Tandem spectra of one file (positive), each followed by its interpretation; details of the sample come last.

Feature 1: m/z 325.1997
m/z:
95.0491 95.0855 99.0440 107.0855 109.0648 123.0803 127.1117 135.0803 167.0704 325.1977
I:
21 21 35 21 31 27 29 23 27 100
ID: Not annotated. RT 218 s.

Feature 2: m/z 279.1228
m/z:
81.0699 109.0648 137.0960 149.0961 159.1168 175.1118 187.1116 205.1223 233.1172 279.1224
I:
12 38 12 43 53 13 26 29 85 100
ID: C15H19O5+; most likely C15H18O5 as [M+H]+. No structure assigned. RT 223 s.
Peak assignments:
m/z 81.0699 C6H9+
m/z 109.0648 C7H9O+
m/z 137.0960 C9H13O+
m/z 149.0961 C10H13O+
m/z 159.1168 C12H15+
m/z 175.1118 C12H15O+
m/z 187.1116 C13H15O+ (loss of C2H4O4)
m/z 205.1223 C13H17O2+ (loss of C2H2O3)
m/z 233.1172 C14H17O3+ (loss of CH2O2)
m/z 279.1224 C15H19O5+ precursor

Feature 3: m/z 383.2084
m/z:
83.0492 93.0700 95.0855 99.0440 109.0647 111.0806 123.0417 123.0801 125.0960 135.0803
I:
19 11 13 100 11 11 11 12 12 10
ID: The ion is C20H31O7+. This ion alone may not settle the call. RT 231 s.
Peak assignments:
m/z 83.0492 C5H7O+
m/z 93.0700 C7H9+
m/z 95.0855 C7H11+
m/z 99.0440 C5H7O2+
m/z 109.0647 C7H9O+
m/z 111.0806 C7H11O+
m/z 123.0801 C8H11O+
m/z 125.0960 C8H13O+
m/z 135.0803 C9H11O+

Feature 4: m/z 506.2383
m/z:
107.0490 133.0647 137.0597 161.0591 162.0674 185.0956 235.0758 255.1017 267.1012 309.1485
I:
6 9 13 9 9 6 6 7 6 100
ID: C26H36NO9+; most likely C26H32O9 as [M+NH4]+. No structure assigned. RT 237 s.
Peak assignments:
m/z 107.0490 C7H7O+
m/z 133.0647 C9H9O+
m/z 137.0597 C8H9O2+
m/z 161.0591 C10H9O2+
m/z 185.0956 C13H13O+
m/z 235.0758 C16H11O2+
m/z 255.1017 C16H15O3+
m/z 267.1012 C17H15O3+
m/z 309.1485 C20H21O3+

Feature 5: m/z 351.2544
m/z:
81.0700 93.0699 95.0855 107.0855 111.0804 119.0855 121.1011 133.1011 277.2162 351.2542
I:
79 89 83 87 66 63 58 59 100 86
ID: Best ion formula, uncertain: C21H35O4+. RT 238 s.
Peak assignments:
m/z 81.0700 C6H9+
m/z 93.0699 C7H9+
m/z 95.0855 C7H11+
m/z 107.0855 C8H11+
m/z 111.0804 C7H11O+
m/z 119.0855 C9H11+
m/z 121.1011 C9H13+
m/z 133.1011 C10H13+
m/z 277.2162 C18H29O2+ (loss of C3H6O2)
m/z 351.2542 C21H35O4+ precursor

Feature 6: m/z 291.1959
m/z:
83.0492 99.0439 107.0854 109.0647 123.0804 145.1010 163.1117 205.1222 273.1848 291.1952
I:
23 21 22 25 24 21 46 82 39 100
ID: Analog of 1,7,7-Trimethyl-1,2,3,3a,5a,6,7,8-Octahydrocyclopenta[c]pentalene-4-Carboxylic Acid (CC1CCC2C(C(=O)O)=CC3CC(C)(C)CC132); mass difference +56.0262, +C3H4O. 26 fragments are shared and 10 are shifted. That gives C18H26O3 ([M+H]+). The scaffold is a hypothesis. RT 244 s.
Peak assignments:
m/z 99.0439 C5H7O2+
m/z 107.0854 C8H11+
m/z 123.0804 C8H11O+
m/z 145.1010 C11H13+
m/z 163.1117 C11H15O+
m/z 205.1222 C13H17O2+ (loss of C5H10O)
m/z 273.1848 C18H25O2+ (loss of H2O)
m/z 291.1952 C18H27O3+ precursor

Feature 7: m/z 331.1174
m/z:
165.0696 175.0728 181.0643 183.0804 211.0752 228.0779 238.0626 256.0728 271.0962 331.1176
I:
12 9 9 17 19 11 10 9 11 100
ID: C18H19O6+; most likely C18H18O6 as [M+H]+. No structure assigned. RT 252 s.
Peak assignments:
m/z 165.0696 C13H9+
m/z 181.0643 C13H9O+
m/z 183.0804 C13H11O+
m/z 211.0752 C14H11O2+
m/z 228.0779 C14H12O3+•
m/z 238.0626 C15H10O3+•
m/z 256.0728 C15H12O4+•
m/z 271.0962 C16H15O4+ (loss of C2H4O2)
m/z 331.1176 C18H19O6+ precursor

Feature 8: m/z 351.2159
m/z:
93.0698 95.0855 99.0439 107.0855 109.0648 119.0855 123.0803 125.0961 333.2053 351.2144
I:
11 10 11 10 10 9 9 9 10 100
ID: Unknown. RT 255 s.

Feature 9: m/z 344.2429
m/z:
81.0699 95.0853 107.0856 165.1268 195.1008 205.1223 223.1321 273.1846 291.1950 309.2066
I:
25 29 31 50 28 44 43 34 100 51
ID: The ion is C18H34NO5+. RT 267 s.
Peak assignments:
m/z 81.0699 C6H9+
m/z 95.0853 C7H11+
m/z 107.0856 C8H11+
m/z 165.1268 C11H17O+
m/z 273.1846 C18H25O2+ (loss of H9NO3)
m/z 291.1950 C18H27O3+ (loss of 2 H2O + NH3)
m/z 309.2066 C18H29O4+ (loss of H2O + NH3)

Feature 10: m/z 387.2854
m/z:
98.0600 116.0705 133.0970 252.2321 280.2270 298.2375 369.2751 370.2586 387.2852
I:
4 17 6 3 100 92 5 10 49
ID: Best ion formula, uncertain: C20H39N2O5+. RT 268 s.
Peak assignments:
m/z 116.0705 C5H10NO2+
m/z 133.0970 C5H13N2O2+
m/z 280.2270 C17H30NO2+
m/z 298.2375 C17H32NO3+ (loss of C3H7NO2)
m/z 369.2751 C20H37N2O4+ (loss of H2O)
m/z 370.2586 C20H36NO5+ (loss of NH3)
m/z 387.2852 C20H39N2O5+ precursor

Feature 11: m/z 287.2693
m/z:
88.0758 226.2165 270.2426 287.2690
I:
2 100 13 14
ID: C16H35N2O2+; most likely C16H34N2O2 as [M+H]+. No structure assigned. RT 272 s.
Possible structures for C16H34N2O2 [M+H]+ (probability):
N-[2-(2-hydroxyethylamino)ethyl]dodecanamide, CCCCCCCCCCCC(=O)NCCNCCO: 0.23
none of these: 0.77
Peak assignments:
m/z 226.2165 C14H28NO+ (loss of C2H7NO)
m/z 270.2426 C16H32NO2+ (loss of NH3)
m/z 287.2690 C16H35N2O2+ precursor

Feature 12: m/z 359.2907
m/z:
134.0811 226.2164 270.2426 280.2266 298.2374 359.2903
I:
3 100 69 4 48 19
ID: Best ion formula, uncertain: C19H39N2O4+. RT 272 s.
Possible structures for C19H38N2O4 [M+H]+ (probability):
CCCCCCCCCCCC(=O)NCCN(CCO)CCC(=O)O: 0.20
CCCCCCCCCCCC(=O)NCCN(CCO)C(C)C(=O)O: 0.06
none of these: 0.74
Peak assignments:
m/z 226.2164 C14H28NO+
m/z 270.2426 C16H32NO2+ (loss of C3H7NO2)
m/z 298.2374 C17H32NO3+ (loss of C2H7NO)
m/z 359.2903 C19H39N2O4+ precursor

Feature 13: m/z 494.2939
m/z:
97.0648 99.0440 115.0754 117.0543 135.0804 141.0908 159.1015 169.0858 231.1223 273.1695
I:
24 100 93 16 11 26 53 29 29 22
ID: C23H44NO10+; most likely C23H40O10 as [M+NH4]+. No structure assigned. RT 273 s.
Peak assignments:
m/z 97.0648 C6H9O+
m/z 99.0440 C5H7O2+
m/z 115.0754 C6H11O2+
m/z 117.0543 C5H9O3+
m/z 135.0804 C9H11O+
m/z 141.0908 C8H13O2+
m/z 159.1015 C8H15O3+
m/z 169.0858 C9H13O3+
m/z 231.1223 C11H19O5+
m/z 273.1695 C14H25O5+

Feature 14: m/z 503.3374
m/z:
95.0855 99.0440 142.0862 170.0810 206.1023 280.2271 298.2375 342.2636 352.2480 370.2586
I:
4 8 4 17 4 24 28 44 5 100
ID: No confident match or formula. RT 273 s.

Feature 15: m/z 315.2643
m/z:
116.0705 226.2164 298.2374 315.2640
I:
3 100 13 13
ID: C17H35N2O3+; most likely C17H34N2O3 as [M+H]+. No structure assigned. RT 275 s.
Possible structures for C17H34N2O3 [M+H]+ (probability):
3-[2-(dodecanoylamino)ethylamino]propanoic acid, CCCCCCCCCCCC(=O)NCCNCCC(=O)O: 0.22
none of these: 0.78
Peak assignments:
m/z 226.2164 C14H28NO+ (loss of C3H7NO2)
m/z 298.2374 C17H32NO3+ (loss of NH3)
m/z 315.2640 C17H35N2O3+ precursor

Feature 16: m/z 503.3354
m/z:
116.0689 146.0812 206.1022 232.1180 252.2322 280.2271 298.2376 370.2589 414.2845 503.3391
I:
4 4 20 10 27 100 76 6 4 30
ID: No confident match or formula. RT 278 s.

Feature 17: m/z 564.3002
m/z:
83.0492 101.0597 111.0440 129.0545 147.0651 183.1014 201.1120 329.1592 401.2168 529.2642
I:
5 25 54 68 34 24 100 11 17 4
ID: C26H46NO12+; most likely C26H42O12 as [M+NH4]+. No structure assigned. RT 281 s.
Possible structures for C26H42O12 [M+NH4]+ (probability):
O=C(O)CCCCC(=O)OCCCCOC(=O)CCCCC(=O)OCCCCOC(=O)CCCCC(=O)O (in silico): 0.18
none of these: 0.82
Peak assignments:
m/z 83.0492 C5H7O+
m/z 101.0597 C5H9O2+
m/z 111.0440 C6H7O2+
m/z 129.0545 C6H9O3+
m/z 147.0651 C6H11O4+
m/z 183.1014 C10H15O3+
m/z 201.1120 C10H17O4+
m/z 329.1592 C16H25O7+
m/z 401.2168 C20H33O8+
m/z 529.2642 C26H41O11+ (loss of H2O + NH3)

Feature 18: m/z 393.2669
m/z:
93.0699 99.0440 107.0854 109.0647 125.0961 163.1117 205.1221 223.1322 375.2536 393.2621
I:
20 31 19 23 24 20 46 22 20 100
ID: Not annotated. RT 289 s.

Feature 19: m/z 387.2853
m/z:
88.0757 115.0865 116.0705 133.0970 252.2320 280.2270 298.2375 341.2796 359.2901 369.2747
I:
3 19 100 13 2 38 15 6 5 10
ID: Best ion formula, uncertain: C20H39N2O5+. RT 290 s.
Possible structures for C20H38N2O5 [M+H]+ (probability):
NCCCC(NC(=O)CCCCCCCCCCCCCC(=O)O)C(=O)O (in silico): 0.15
none of these: 0.85
Peak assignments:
m/z 115.0865 C5H11N2O+
m/z 116.0705 C5H10NO2+
m/z 133.0970 C5H13N2O2+
m/z 280.2270 C17H30NO2+
m/z 298.2375 C17H32NO3+ (loss of C3H7NO2)
m/z 341.2796 C19H37N2O3+ (loss of CH2O2)
m/z 359.2901 C19H39N2O4+ (loss of CO)
m/z 369.2747 C20H37N2O4+ (loss of H2O)

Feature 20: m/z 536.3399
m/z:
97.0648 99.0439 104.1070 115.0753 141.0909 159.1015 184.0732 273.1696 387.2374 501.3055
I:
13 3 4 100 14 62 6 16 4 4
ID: C26H50NO10+; most likely C26H46O10 as [M+NH4]+. No structure assigned. Likely class: Fatty Acyls. RT 294 s.
Possible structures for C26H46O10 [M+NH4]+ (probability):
O=C(CCCCCO)OCCCCCC(=O)OCCOC(=O)CCCCCOC(=O)CCCCCO: 0.44
O=C(CCCCCO)OCCCCCC(=O)OCCCCCC(=O)OCCOC(=O)CCCCCO (in silico): 0.04
none of these: 0.52
Peak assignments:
m/z 97.0648 C6H9O+
m/z 115.0753 C6H11O2+
m/z 141.0909 C8H13O2+
m/z 159.1015 C8H15O3+
m/z 273.1696 C14H25O5+

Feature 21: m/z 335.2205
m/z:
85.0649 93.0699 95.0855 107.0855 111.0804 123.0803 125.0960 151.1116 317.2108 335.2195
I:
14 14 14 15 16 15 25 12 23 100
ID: No confident match or formula. RT 297 s.

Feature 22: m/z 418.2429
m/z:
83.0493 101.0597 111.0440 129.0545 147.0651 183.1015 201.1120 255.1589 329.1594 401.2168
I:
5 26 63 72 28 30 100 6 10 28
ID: C20H32O8, [M+NH4]+: (AA-BD)2 cylic or an isomer (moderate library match). C1CCCC(=O)OCCCCOC(=O)CCCCC(=O)OCCCCOC1=O. RT 303 s.
Peak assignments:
m/z 83.0493 C5H7O+
m/z 101.0597 C5H9O2+
m/z 111.0440 C6H7O2+
m/z 129.0545 C6H9O3+
m/z 147.0651 C6H11O4+
m/z 183.1015 C10H15O3+
m/z 201.1120 C10H17O4+
m/z 255.1589 C14H23O4+
m/z 401.2168 C20H33O8+ (loss of NH3)

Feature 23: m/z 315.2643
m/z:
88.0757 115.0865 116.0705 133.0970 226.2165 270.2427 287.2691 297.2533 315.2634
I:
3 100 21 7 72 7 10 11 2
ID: C17H35N2O3+; most likely C17H34N2O3 as [M+H]+. No structure assigned. RT 303 s.
Peak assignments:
m/z 115.0865 C5H11N2O+
m/z 116.0705 C5H10NO2+
m/z 133.0970 C5H13N2O2+
m/z 226.2165 C14H28NO+ (loss of C3H7NO2)
m/z 270.2427 C16H32NO2+ (loss of CH3NO)
m/z 287.2691 C16H35N2O2+ (loss of CO)
m/z 297.2533 C17H33N2O2+ (loss of H2O)
m/z 315.2634 C17H35N2O3+ precursor

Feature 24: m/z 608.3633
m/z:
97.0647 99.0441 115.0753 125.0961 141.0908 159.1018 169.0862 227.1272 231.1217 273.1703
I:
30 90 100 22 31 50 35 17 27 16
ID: C29H54NO12+; most likely C29H50O12 as [M+NH4]+. No structure assigned. RT 308 s.
Peak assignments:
m/z 97.0647 C6H9O+
m/z 99.0441 C5H7O2+
m/z 115.0753 C6H11O2+
m/z 125.0961 C8H13O+
m/z 141.0908 C8H13O2+
m/z 159.1018 C8H15O3+
m/z 169.0862 C9H13O3+
m/z 227.1272 C12H19O4+
m/z 231.1217 C11H19O5+
m/z 273.1703 C14H25O5+

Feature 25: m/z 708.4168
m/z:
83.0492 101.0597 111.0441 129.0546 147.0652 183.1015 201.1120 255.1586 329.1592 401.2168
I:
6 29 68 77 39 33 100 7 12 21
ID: C34H62NO14+; most likely C34H58O14 as [M+NH4]+. No structure assigned. RT 310 s.
Possible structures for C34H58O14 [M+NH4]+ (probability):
O=C(CCCCC(=O)OCCCCOC(=O)CCCCC(=O)OCCCCOC(=O)CCCCC(=O)OCCCCO)OCCCCO (in silico): 0.14
none of these: 0.86
Peak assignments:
m/z 83.0492 C5H7O+
m/z 101.0597 C5H9O2+
m/z 111.0441 C6H7O2+
m/z 129.0546 C6H9O3+
m/z 147.0652 C6H11O4+
m/z 183.1015 C10H15O3+
m/z 201.1120 C10H17O4+
m/z 255.1586 C14H23O4+
m/z 329.1592 C16H25O7+
m/z 401.2168 C20H33O8+

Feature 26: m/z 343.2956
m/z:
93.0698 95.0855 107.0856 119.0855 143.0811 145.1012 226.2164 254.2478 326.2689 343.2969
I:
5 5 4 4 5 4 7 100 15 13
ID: The ion is C19H39N2O3+. RT 311 s.
Peak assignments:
m/z 93.0698 C7H9+
m/z 95.0855 C7H11+
m/z 107.0856 C8H11+
m/z 143.0811 C6H11N2O2+
m/z 226.2164 C14H28NO+
m/z 254.2478 C16H32NO+ (loss of C3H7NO2)
m/z 326.2689 C19H36NO3+ (loss of NH3)
m/z 343.2969 C19H39N2O3+ precursor

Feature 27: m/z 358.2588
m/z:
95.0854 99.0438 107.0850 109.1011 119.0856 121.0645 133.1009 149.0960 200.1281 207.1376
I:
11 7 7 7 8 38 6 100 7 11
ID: The ion is C19H36NO5+. This ion alone may not settle the call. RT 321 s.
Peak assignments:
m/z 95.0854 C7H11+
m/z 99.0438 C5H7O2+
m/z 107.0850 C8H11+
m/z 109.1011 C8H13+
m/z 119.0856 C9H11+
m/z 121.0645 C8H9O+
m/z 133.1009 C10H13+
m/z 149.0960 C10H13O+
m/z 200.1281 C10H18NO3+

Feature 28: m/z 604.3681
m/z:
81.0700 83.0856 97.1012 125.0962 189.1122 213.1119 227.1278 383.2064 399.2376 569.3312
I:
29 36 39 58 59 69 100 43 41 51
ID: C30H54NO11+; most likely C30H50O11 as [M+NH4]+. No structure assigned. RT 325 s.
Peak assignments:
m/z 81.0700 C6H9+
m/z 83.0856 C6H11+
m/z 97.1012 C7H13+
m/z 125.0962 C8H13O+
m/z 189.1122 C9H17O4+
m/z 213.1119 C11H17O4+
m/z 227.1278 C12H19O4+
m/z 383.2064 C20H31O7+
m/z 399.2376 C21H35O7+
m/z 569.3312 C30H49O10+ (loss of H2O + NH3)

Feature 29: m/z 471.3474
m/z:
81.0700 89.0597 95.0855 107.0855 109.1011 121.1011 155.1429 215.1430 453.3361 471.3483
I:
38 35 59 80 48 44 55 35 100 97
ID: C30H47O4+; most likely C30H46O4 as [M+H]+. No structure assigned. RT 331 s.
Possible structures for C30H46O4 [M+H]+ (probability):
CC(C)C(=O)CCC(C)C1CCC2(C)C3=C(C(=O)CC12C)C1(C)CCC(O)C(C)(C)C1CC3=O: 0.11
11-Keto-beta-boswellic acid, CC1CCC2(C)CCC3(C)C(=CC(=O)C4C5(C)CCC(O)C(C)(C(=O)O)C5CCC43C)C2C1C: 0.04
none of these: 0.85
Peak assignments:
m/z 81.0700 C6H9+
m/z 95.0855 C7H11+
m/z 107.0855 C8H11+
m/z 109.1011 C8H13+
m/z 121.1011 C9H13+
m/z 155.1429 C10H19O+
m/z 215.1430 C15H19O+
m/z 453.3361 C30H45O3+ (loss of H2O)
m/z 471.3483 C30H47O4+ precursor

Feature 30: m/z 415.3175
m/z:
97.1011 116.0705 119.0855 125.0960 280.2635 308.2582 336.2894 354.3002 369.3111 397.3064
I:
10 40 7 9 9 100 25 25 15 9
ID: Formula only (level 4): C22H42N2O5, [M+H]+. RT 332 s.
Peak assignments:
m/z 97.1011 C7H13+
m/z 116.0705 C5H10NO2+
m/z 119.0855 C9H11+
m/z 125.0960 C8H13O+
m/z 280.2635 C18H34NO+
m/z 308.2582 C19H34NO2+
m/z 336.2894 C21H38NO2+ (loss of CH5NO3)
m/z 354.3002 C21H40NO3+ (loss of CH3NO2)
m/z 369.3111 C21H41N2O3+ (loss of CH2O2)
m/z 397.3064 C22H41N2O4+ (loss of H2O)

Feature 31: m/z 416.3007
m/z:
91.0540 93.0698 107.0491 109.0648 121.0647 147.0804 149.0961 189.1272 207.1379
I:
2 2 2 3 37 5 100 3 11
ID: Best ion formula, uncertain: C22H42NO6+. RT 338 s.
Peak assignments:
m/z 121.0647 C8H9O+
m/z 147.0804 C10H11O+
m/z 149.0961 C10H13O+
m/z 207.1379 C13H19O2+

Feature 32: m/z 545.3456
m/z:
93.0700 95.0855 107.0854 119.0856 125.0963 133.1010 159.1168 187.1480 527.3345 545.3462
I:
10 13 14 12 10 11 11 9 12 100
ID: C30H50NaO7+; most likely C30H50O7 as [M+Na]+. No structure assigned. RT 346 s.
Peak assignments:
m/z 93.0700 C7H9+
m/z 95.0855 C7H11+
m/z 107.0854 C8H11+
m/z 119.0856 C9H11+
m/z 125.0963 C8H13O+
m/z 133.1010 C10H13+
m/z 159.1168 C12H15+
m/z 187.1480 C14H19+
m/z 527.3345 C30H48NaO6+ (loss of H2O)
m/z 545.3462 C30H50NaO7+ precursor

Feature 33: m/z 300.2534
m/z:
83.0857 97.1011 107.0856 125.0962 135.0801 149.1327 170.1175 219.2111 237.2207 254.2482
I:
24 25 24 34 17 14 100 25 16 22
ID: C17H34NO3+; most likely C17H33NO3 as [M+H]+. No structure assigned. RT 350 s.
Possible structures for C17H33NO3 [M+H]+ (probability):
CCCCCCCCOC(=O)CCCCCCCC(N)=O (in silico): 0.11
9-(octylamino)-9-oxononanoic acid, CCCCCCCCNC(=O)CCCCCCCC(=O)O: 0.05
none of these: 0.84
Peak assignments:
m/z 83.0857 C6H11+
m/z 97.1011 C7H13+
m/z 107.0856 C8H11+
m/z 125.0962 C8H13O+
m/z 135.0801 C9H11O+
m/z 149.1327 C11H17+
m/z 170.1175 C9H16NO2+
m/z 219.2111 C16H27+ (loss of CH7NO3)
m/z 237.2207 C16H29O+ (loss of CH5NO2)
m/z 254.2482 C16H32NO+ (loss of CH2O2)

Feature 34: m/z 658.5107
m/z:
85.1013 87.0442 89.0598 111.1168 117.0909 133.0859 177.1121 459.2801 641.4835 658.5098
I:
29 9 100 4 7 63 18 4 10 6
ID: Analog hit: Polidocanol | CCCCCCCCCCCCOCCOCCOCCOCCOCCOCCOCCOCCOCCO | [M+NH4]+ | delta +58.0419 | +C3H6O. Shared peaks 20, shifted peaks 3. So [M+NH4]+ of C33H68O11. The scaffold is a hypothesis. RT 387 s.
Peak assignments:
m/z 85.1013 C6H13+
m/z 87.0442 C4H7O2+
m/z 89.0598 C4H9O2+
m/z 111.1168 C8H15+
m/z 117.0909 C6H13O2+
m/z 133.0859 C6H13O3+
m/z 177.1121 C8H17O4+
m/z 641.4835 C33H69O11+ (loss of NH3)
m/z 658.5098 C33H72NO11+ precursor

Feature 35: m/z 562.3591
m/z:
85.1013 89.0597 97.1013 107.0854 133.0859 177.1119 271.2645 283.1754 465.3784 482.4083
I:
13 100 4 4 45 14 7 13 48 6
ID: C25H56NO10S+; most likely C25H52O10S as [M+NH4]+. No structure assigned. RT 392 s.
Possible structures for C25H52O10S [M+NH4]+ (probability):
CCCCCCCCCCCCCOCCOCCOCCOCCOCCOCCOS(=O)(=O)O: 0.47
none of these: 0.53
Peak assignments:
m/z 85.1013 C6H13+
m/z 89.0597 C4H9O2+
m/z 133.0859 C6H13O3+
m/z 177.1119 C8H17O4+
m/z 283.1754 C12H27O7+
m/z 465.3784 C25H53O7+ (loss of H3NO3S)

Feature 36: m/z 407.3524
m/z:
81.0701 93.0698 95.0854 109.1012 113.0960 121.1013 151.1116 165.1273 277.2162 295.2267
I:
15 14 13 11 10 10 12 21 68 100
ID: Best ion formula, uncertain: C26H47O3+. RT 436 s.
Peak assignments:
m/z 81.0701 C6H9+
m/z 93.0698 C7H9+
m/z 95.0854 C7H11+
m/z 109.1012 C8H13+
m/z 113.0960 C7H13O+
m/z 121.1013 C9H13+
m/z 151.1116 C10H15O+
m/z 165.1273 C11H17O+
m/z 277.2162 C18H29O2+
m/z 295.2267 C18H31O3+

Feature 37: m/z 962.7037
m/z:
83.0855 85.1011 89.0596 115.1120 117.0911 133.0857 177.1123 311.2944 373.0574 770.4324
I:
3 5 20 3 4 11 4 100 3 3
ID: C48H100NO17+; most likely C48H96O17 as [M+NH4]+. No structure assigned. RT 475 s.
Possible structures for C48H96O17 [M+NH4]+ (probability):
CCCCCCCCCCCCCCCCCC(=O)OCCOCCOCCOCCOCCOCCOCCOCCOCCOCCOCCOCCOCCOCCOCCO (in silico): 0.20
none of these: 0.80
Peak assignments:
m/z 85.1011 C6H13+
m/z 89.0596 C4H9O2+
m/z 133.0857 C6H13O3+
m/z 311.2944 C20H39O2+

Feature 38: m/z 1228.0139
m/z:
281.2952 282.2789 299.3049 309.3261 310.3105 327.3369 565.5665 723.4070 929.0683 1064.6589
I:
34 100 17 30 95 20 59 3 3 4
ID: Unassigned. RT 518 s.

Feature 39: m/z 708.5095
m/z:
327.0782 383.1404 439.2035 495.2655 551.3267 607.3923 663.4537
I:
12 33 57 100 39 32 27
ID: Unknown. RT 521 s.

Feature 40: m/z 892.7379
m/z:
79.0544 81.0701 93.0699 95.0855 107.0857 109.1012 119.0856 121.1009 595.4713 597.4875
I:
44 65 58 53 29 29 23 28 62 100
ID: Level 3: TG 54:8 | C57H94O6 | [M+NH4]+. RT 536 s.
Peak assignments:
m/z 79.0544 C6H7+
m/z 81.0701 C6H9+
m/z 93.0699 C7H9+
m/z 95.0855 C7H11+
m/z 107.0857 C8H11+
m/z 109.1012 C8H13+
m/z 119.0856 C9H11+
m/z 121.1009 C9H13+
m/z 595.4713 C39H63O4+
m/z 597.4875 C39H65O4+

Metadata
Organism listed for the study: Homo sapiens
Mass spectrometer: Q Exactive
Setting: house
Extract: ethanol
Material: surface swab
Data set: Homechem LCMS data
